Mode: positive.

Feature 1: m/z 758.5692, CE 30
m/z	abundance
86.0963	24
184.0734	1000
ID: [M+H]+ of PC 34:2, C42H80NO8P. It comes off at 646 s.
Peak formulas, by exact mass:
- m/z 184.0734 C5H15NO4P+

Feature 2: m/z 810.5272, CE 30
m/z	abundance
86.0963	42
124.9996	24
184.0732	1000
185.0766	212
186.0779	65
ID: Composition C44H77NO10P+; not identified further. Class: Glycerophospholipids. It comes off at 648 s.
Structure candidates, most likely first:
- CCCCCCCCCCCCCCCC(=O)OCC(COP(=O)([O-])OCC[N+](C)(C)C)OC(=O)CCCC=CCC1C=CC(=O)C1=CC1OC1CCCCC as [M+H]+ 10%
- CCCCCC(=O)C=CC=CCCCCCCCC(=O)OCC(COP(=O)(O)OCC[N+](C)(C)C)OC(=O)CCCCCCCCc1oc(CCC)c(C)c1C as [M+H]+ 9%
- CCC=CCC(O)C=CC=CCCCCCCCC(=O)OC(COC(=O)CCCCCCCCc1oc(CCC)c(C)c1C)COP(=O)(O)OCC[N+](C)(C)C as [M+H]+ 7%
- CCC=CCC=CC=CC(O)CCCCCCCC(=O)OC(COC(=O)CCCCCCCCc1oc(CCC)c(C)c1C)COP(=O)(O)OCC[N+](C)(C)C as [M+H]+ 7%
- CCCCCC=CC=CC(=O)CCCCCCCC(=O)OCC(COP(=O)(O)OCC[N+](C)(C)C)OC(=O)CCCCCCCCc1oc(CCC)c(C)c1C as [M+H]+ 7%
- none of these 60%
Peak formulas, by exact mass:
- m/z 184.0732 C5H15NO4P+
- m/z 86.0963 C5H12N+

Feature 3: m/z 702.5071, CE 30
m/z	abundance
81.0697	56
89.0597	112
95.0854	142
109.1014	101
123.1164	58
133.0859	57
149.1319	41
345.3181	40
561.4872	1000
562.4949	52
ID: phosphatidylethanolamine; PE 33:2; C38H72NO8P; [M+H]+. Sum composition; the individual chains are not resolved. It comes off at 657 s.
Peak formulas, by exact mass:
- m/z 562.4949 C32H69NO4P+ loss of C6H4O4
- m/z 561.4872 C36H65O4+ loss of C2H8NO4P
- m/z 149.1319 C11H17+
- m/z 123.1164 C9H15+
- m/z 109.1014 C8H13+
- m/z 95.0854 C7H11+
- m/z 81.0697 C6H9+

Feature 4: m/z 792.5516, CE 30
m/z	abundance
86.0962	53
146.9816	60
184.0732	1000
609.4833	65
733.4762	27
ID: Best ion formula, uncertain: C45H79NO8P+. It comes off at 657 s.
Peak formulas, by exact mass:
- m/z 609.4833 C33H70O7P+ loss of C12H9NO
- m/z 184.0732 C5H15NO4P+
- m/z 86.0962 C5H12N+

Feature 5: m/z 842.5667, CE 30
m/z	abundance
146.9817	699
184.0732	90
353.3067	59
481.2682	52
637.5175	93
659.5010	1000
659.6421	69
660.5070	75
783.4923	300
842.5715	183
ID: Likely formula C47H82NO8P ([M+Na]+, ion C47H82NNaO8P+). Class: Glycerophospholipids. It comes off at 651 s.
Peak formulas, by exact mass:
- m/z 842.5715 C47H82NNaO8P+ precursor
- m/z 783.4923 C44H73NaO8P+ loss of C3H9N
- m/z 637.5175 C42H69O4+
- m/z 481.2682 C24H43NaO6P+
- m/z 146.9817 C2H5NaO4P+

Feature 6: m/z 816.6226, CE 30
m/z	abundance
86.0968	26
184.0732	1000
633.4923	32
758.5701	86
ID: No annotation. It comes off at 652 s.

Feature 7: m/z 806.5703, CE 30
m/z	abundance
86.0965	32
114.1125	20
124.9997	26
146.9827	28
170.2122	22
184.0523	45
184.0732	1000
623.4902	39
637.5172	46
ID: Likely formula C46H80NO8P ([M+H]+, ion C46H81NO8P+). It comes off at 655 s.
Peak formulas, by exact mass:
- m/z 184.0732 C5H15NO4P+

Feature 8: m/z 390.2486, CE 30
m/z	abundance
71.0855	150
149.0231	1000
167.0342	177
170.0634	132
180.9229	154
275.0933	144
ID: No annotation. It comes off at 651 s.

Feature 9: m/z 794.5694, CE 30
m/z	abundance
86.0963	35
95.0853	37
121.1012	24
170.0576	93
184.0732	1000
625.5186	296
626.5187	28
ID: Composition C45H81NO8P+; not identified further. Class: Glycerophospholipids. It comes off at 649 s.
Peak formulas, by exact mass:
- m/z 625.5186 C41H69O4+ loss of C4H12NO4P
- m/z 184.0732 C5H15NO4P+
- m/z 170.0576 C4H13NO4P+

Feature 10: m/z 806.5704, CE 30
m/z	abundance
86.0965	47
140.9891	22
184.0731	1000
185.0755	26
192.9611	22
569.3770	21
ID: PC 38:6, C46H80NO8P, [M+H]+; phosphatidylcholine by its class-specific fragments. Sum composition; the individual chains are not resolved. It comes off at 649 s.
Peak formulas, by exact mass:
- m/z 184.0731 C5H15NO4P+
- m/z 86.0965 C5H12N+

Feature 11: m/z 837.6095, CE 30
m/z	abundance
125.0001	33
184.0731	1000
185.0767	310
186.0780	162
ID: Not annotated. It comes off at 648 s.

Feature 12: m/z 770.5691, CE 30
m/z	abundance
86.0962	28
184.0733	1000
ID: Likely formula C43H80NO8P ([M+H]+, ion C43H81NO8P+). It comes off at 647 s.
Peak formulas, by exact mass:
- m/z 184.0733 C5H15NO4P+

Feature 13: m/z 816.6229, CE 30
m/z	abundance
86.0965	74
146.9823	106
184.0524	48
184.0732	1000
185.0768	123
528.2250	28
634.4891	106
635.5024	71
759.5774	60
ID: No annotation. It comes off at 646 s.

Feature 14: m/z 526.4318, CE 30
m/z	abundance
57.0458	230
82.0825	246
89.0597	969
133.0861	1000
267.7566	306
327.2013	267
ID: Likely formula C27H56O8 ([M+NH4]+, ion C27H60NO8+). It comes off at 653 s.
Structure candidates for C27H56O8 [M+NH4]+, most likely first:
- CCCCCCCCCCCCCOCCOCCOCCOCCOCCOCCOCCO 30%
- CC(C)CCCCCCCCCCOCCOCCOCCOCCOCCOCCOCCO 7%
- CCCCCCCCCCCC(C)OCCOCCOCCOCCOCCOCCOCCO (in silico) 4%
- none of these 59%
Peak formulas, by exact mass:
- m/z 327.2013 C14H31O8+ loss of C13H29N

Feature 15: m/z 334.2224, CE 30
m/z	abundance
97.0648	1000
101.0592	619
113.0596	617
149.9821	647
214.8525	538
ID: Composition C16H32NO6+; not identified further. It comes off at 644 s.
Peak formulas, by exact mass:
- m/z 113.0596 C6H9O2+
- m/z 101.0592 C5H9O2+
- m/z 97.0648 C6H9O+

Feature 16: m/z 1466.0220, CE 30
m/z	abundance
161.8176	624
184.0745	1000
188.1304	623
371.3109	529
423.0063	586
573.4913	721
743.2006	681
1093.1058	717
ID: No confident match or formula. It comes off at 652 s.

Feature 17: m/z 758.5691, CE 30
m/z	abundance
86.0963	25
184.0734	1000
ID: [M+H]+ of PC 34:2, C42H80NO8P. It comes off at 658 s.
Peak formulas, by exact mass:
- m/z 184.0734 C5H15NO4P+

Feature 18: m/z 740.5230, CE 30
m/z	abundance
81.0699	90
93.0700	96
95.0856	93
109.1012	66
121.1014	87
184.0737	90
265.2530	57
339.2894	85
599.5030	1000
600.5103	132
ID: Composition C41H75NO8P+; not identified further. It comes off at 657 s.
Peak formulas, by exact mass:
- m/z 600.5103 C35H71NO4P+ loss of C6H4O4
- m/z 599.5030 C39H67O4+ loss of C2H8NO4P
- m/z 339.2894 C21H39O3+
- m/z 265.2530 C18H33O+
- m/z 184.0737 C5H15NO4P+
- m/z 121.1014 C9H13+
- m/z 109.1012 C8H13+
- m/z 95.0856 C7H11+
- m/z 93.0700 C7H9+
- m/z 81.0699 C6H9+

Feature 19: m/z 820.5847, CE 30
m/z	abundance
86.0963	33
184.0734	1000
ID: Likely formula C47H82NO8P ([M+H]+, ion C47H83NO8P+). Class: Glycerophospholipids. It comes off at 655 s.
Peak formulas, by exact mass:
- m/z 184.0734 C5H15NO4P+

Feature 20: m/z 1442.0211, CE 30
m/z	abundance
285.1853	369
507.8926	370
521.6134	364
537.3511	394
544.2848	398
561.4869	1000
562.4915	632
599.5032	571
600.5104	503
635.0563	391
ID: Unknown. It comes off at 650 s.

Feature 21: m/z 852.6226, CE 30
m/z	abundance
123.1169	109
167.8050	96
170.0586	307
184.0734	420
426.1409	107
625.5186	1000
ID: Unassigned. It comes off at 651 s.

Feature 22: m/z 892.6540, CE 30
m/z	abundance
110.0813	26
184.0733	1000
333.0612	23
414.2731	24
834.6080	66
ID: Unknown. It comes off at 652 s.

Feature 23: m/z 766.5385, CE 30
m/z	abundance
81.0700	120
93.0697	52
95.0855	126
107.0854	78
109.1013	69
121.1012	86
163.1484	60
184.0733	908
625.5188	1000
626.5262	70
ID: Composition C43H77NO8P+; not identified further. It comes off at 655 s.
Peak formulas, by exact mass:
- m/z 626.5262 C37H73NO4P+ loss of C6H4O4
- m/z 625.5188 C41H69O4+ loss of C2H8NO4P
- m/z 184.0733 C5H15NO4P+
- m/z 163.1484 C12H19+
- m/z 121.1012 C9H13+
- m/z 109.1013 C8H13+
- m/z 107.0854 C8H11+
- m/z 95.0855 C7H11+
- m/z 93.0697 C7H9+
- m/z 81.0700 C6H9+

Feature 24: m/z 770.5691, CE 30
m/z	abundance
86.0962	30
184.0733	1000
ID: Likely formula C43H80NO8P ([M+H]+, ion C43H81NO8P+). It comes off at 654 s.
Peak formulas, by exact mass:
- m/z 184.0733 C5H15NO4P+

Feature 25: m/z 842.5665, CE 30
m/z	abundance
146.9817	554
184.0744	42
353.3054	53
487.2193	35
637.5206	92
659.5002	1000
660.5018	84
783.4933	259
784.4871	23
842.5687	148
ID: Likely formula C47H82NO8P ([M+Na]+, ion C47H82NNaO8P+). It comes off at 644 s.
Peak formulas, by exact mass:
- m/z 842.5687 C47H82NNaO8P+ precursor
- m/z 783.4933 C44H73NaO8P+ loss of C3H9N
- m/z 353.3054 C22H41O3+
- m/z 184.0744 C12H10NO+
- m/z 146.9817 C2H5NaO4P+

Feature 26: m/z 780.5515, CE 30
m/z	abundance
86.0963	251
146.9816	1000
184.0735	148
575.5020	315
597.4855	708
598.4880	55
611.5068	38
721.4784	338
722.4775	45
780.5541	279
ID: Likely formula C42H80NO8P ([M+Na]+, ion C42H80NNaO8P+). It comes off at 655 s.
Peak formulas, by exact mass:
- m/z 780.5541 C42H80NNaO8P+ precursor
- m/z 721.4784 C39H71NaO8P+ loss of C3H9N
- m/z 575.5020 C37H67O4+
- m/z 146.9816 C2H5NaO4P+
- m/z 86.0963 C5H12N+

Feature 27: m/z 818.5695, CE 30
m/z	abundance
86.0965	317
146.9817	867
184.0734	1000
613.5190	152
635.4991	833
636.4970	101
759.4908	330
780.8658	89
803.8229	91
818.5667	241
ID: Composition C45H82NNaO8P+; not identified further. It comes off at 645 s.
Peak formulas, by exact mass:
- m/z 818.5667 C45H82NNaO8P+ precursor
- m/z 759.4908 C42H73NaO8P+ loss of C3H9N
- m/z 613.5190 C40H69O4+
- m/z 146.9817 C2H5NaO4P+
- m/z 86.0965 C5H12N+

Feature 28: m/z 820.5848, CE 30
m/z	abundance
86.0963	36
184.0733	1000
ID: Likely formula C47H82NO8P ([M+H]+, ion C47H83NO8P+). It comes off at 649 s.
Peak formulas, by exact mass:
- m/z 184.0733 C5H15NO4P+

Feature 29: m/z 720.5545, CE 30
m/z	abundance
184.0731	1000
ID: Level 3: PC 31:0 | C39H78NO8P | [M+H]+. Only the total of carbons and double bonds is known. It comes off at 645 s.
Peak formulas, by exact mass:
- m/z 184.0731 C5H15NO4P+

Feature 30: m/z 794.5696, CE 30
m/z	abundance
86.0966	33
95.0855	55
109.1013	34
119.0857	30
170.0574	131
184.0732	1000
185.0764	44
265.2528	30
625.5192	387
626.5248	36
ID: Composition C45H81NO8P+; not identified further. Class: Glycerophospholipids. It comes off at 655 s.
Peak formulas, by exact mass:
- m/z 625.5192 C41H69O4+ loss of C4H12NO4P
- m/z 184.0732 C5H15NO4P+
- m/z 170.0574 C4H13NO4P+
- m/z 95.0855 C7H11+

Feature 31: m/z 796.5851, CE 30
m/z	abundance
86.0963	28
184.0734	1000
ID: Best ion formula, uncertain: C45H83NO8P+. It comes off at 655 s.
Peak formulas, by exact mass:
- m/z 184.0734 C5H15NO4P+

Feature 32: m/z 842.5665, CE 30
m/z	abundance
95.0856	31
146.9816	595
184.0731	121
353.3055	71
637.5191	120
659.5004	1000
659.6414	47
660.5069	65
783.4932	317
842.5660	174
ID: Likely formula C47H82NO8P ([M+Na]+, ion C47H82NNaO8P+). Class: Glycerophospholipids. It comes off at 657 s.
Peak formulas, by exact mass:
- m/z 842.5660 C47H82NNaO8P+ precursor
- m/z 783.4932 C44H73NaO8P+ loss of C3H9N
- m/z 660.5069 C38H72NNaO4P+ loss of C9H10O4
- m/z 637.5191 C42H69O4+
- m/z 146.9816 C2H5NaO4P+

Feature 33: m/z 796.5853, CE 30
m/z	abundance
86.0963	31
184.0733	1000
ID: Best ion formula, uncertain: C45H83NO8P+. It comes off at 649 s.
Peak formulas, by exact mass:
- m/z 184.0733 C5H15NO4P+

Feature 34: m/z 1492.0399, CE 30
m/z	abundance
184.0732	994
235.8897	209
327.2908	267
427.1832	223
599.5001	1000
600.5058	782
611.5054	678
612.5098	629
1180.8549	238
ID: Unassigned. It comes off at 657 s.

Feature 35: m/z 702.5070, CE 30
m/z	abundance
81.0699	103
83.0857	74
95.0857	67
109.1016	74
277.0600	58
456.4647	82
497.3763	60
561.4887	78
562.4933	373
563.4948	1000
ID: Best ion formula, uncertain: C38H73NO8P+. It comes off at 644 s.
Peak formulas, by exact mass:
- m/z 562.4933 C32H69NO4P+ loss of C6H4O4
- m/z 109.1016 C8H13+
- m/z 95.0857 C7H11+
- m/z 83.0857 C6H11+
- m/z 81.0699 C6H9+

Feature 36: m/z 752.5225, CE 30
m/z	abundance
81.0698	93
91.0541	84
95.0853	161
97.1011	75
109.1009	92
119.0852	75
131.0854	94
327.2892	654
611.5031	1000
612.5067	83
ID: Lipid: PE 37:5 (C42H74NO8P, [M+H]+). Only the total of carbons and double bonds is known. It comes off at 649 s.
Peak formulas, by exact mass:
- m/z 611.5031 C40H67O4+ loss of C2H8NO4P
- m/z 327.2892 C20H39O3+
- m/z 131.0854 C10H11+
- m/z 119.0852 C9H11+
- m/z 109.1009 C8H13+
- m/z 97.1011 C7H13+
- m/z 95.0853 C7H11+
- m/z 91.0541 C7H7+
- m/z 81.0698 C6H9+

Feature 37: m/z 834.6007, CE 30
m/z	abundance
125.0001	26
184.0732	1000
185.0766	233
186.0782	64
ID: phosphatidylcholine; PC 40:6; C48H84NO8P; [M+H]+. Sum composition; the individual chains are not resolved. It comes off at 644 s.
Peak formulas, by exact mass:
- m/z 184.0732 C5H15NO4P+

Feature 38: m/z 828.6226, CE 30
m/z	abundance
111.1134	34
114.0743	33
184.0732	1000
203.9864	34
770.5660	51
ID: No confident match or formula. It comes off at 648 s.

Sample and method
Organism or sample type: Caenorhabditis elegans
MS platform: Thermo Orbitrap ID-X Tribrid
Method: positive mode lipidomics, C18
Material: whole worms (day 1 adults)
Time: day 1 adult
Genotype: wild type
Medium: NGM plates with OP50, 51 mM NaCl
Sample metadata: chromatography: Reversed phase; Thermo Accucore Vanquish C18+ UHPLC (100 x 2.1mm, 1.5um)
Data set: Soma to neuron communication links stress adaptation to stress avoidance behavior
